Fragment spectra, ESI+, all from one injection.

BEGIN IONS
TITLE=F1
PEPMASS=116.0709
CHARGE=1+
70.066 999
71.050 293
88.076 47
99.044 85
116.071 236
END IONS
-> Ion formula C5H10NO2+; adduct and structure open. (p = 1.00). RT = 101 s.
Peak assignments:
  70.066 = C4H8N+ (loss of CH2O2)
  71.050 = C4H7O+ (loss of CH3NO)
  88.076 = C4H10NO+ (loss of CO)
  99.044 = C5H7O2+ (loss of NH3)
  116.071 = C5H10NO2+ precursor

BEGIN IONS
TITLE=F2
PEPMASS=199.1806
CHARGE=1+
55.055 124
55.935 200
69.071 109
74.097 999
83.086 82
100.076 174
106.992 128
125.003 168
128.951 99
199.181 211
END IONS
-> Likely formula C11H22N2O ([M+H]+, ion C11H23N2O+). Likely class: Organic carbonic acids and derivatives. (p = 0.94). RT = 113 s.
Peak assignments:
  55.055 = C4H7+ (loss of C7H16N2O)
  69.071 = C5H9+ (loss of C6H14N2O)
  74.097 = C4H12N+ (loss of C7H11NO)
  83.086 = C6H11+ (loss of C5H12N2O)
  100.076 = C5H10NO+ (loss of C6H13N)
  199.181 = C11H23N2O+ precursor
Ranked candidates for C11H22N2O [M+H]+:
  3-cyclohexyl-1,1-diethylurea, CCN(CC)C(=O)NC1CCCCC1: 0.45
  other: 0.55

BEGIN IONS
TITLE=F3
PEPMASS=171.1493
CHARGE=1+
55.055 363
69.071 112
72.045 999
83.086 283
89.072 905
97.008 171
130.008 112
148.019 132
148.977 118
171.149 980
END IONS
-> Likely formula C9H18N2O ([M+H]+, ion C9H19N2O+). (p = 0.90). RT = 129 s.
Peak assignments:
  55.055 = C4H7+ (loss of C5H12N2O)
  69.071 = C5H9+ (loss of C4H10N2O)
  72.045 = C3H6NO+ (loss of C6H13N)
  83.086 = C6H11+ (loss of C3H8N2O)
  89.072 = C3H9N2O+ (loss of C6H10)
  171.149 = C9H19N2O+ precursor
Ranked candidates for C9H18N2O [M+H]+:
  3-Cyclohexyl-1,1-dimethylurea, CN(C)C(=O)NC1CCCCC1: 0.37
  other: 0.63

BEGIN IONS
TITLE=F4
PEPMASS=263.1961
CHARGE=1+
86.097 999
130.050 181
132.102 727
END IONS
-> Ion formula C12H27N2O4+; adduct and structure open. Likely class: Carboxylic acids and derivatives. (p = 1.00). RT = 98 s.
Peak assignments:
  86.097 = C5H12N+ (loss of C7H15NO4)
  130.050 = C5H8NO3+ (loss of C7H19NO)
  132.102 = C6H14NO2+ (loss of C6H13NO2)

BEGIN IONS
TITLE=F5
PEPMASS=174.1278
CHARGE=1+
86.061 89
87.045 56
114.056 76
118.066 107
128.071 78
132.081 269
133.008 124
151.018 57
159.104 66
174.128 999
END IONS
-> Ion formula C12H16N+; adduct and structure open. (p = 0.98). RT = 112 s.
Peak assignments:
  118.066 = C8H8N+ (loss of C4H8)
  132.081 = C9H10N+ (loss of C3H6)
  159.104 = C11H13N+•
  174.128 = C12H16N+ precursor
Ranked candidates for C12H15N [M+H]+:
  2,2,4-Trimethyl-1,2-dihydroquinoline, CC1=CC(C)(C)Nc2ccccc21: 0.38
  other: 0.62

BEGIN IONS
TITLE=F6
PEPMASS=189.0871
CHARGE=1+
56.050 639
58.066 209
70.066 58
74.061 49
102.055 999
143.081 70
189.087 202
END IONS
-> Ion formula C7H13N2O4+; adduct and structure open. Likely class: Carboxylic acids and derivatives. May be an in-source fragment. (p = 1.00). RT = 105 s.
Peak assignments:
  56.050 = C3H6N+ (loss of C4H7NO4)
  58.066 = C3H8N+ (loss of C4H5NO4)
  70.066 = C4H8N+ (loss of C3H5NO4)
  74.061 = C3H8NO+ (loss of C4H5NO3)
  102.055 = C4H8NO2+ (loss of C3H5NO2)
  143.081 = C6H11N2O2+ (loss of CH2O2)
  189.087 = C7H13N2O4+ precursor

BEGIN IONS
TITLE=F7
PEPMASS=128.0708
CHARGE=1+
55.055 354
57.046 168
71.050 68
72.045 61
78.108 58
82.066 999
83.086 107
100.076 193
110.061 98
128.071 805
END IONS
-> Ion formula C6H10NO2+; adduct and structure open. (p = 1.00). RT = 92 s.
Peak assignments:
  55.055 = C4H7+ (loss of C2H3NO2)
  71.050 = C4H7O+ (loss of C2H3NO)
  72.045 = C3H6NO+ (loss of C3H4O)
  82.066 = C5H8N+ (loss of CH2O2)
  100.076 = C5H10NO+ (loss of CO)
  110.061 = C6H8NO+ (loss of H2O)
  128.071 = C6H10NO2+ precursor

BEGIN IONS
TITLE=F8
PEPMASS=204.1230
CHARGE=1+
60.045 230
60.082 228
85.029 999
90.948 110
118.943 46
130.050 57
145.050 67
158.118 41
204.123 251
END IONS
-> Ion formula C9H18NO4+; adduct and structure open. (p = 1.00). RT = 102 s.
Peak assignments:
  60.045 = C2H6NO+ (loss of C7H12O3)
  60.082 = C3H10N+ (loss of C6H8O4)
  85.029 = C4H5O2+ (loss of C5H13NO2)
  130.050 = C5H8NO3+ (loss of C4H10O)
  145.050 = C6H9O4+ (loss of C3H9N)
  158.118 = C8H16NO2+ (loss of CH2O2)
  204.123 = C9H18NO4+ precursor

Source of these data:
Mass spectrometer: Q Exactive
Run details: run type: pooled QC
Project: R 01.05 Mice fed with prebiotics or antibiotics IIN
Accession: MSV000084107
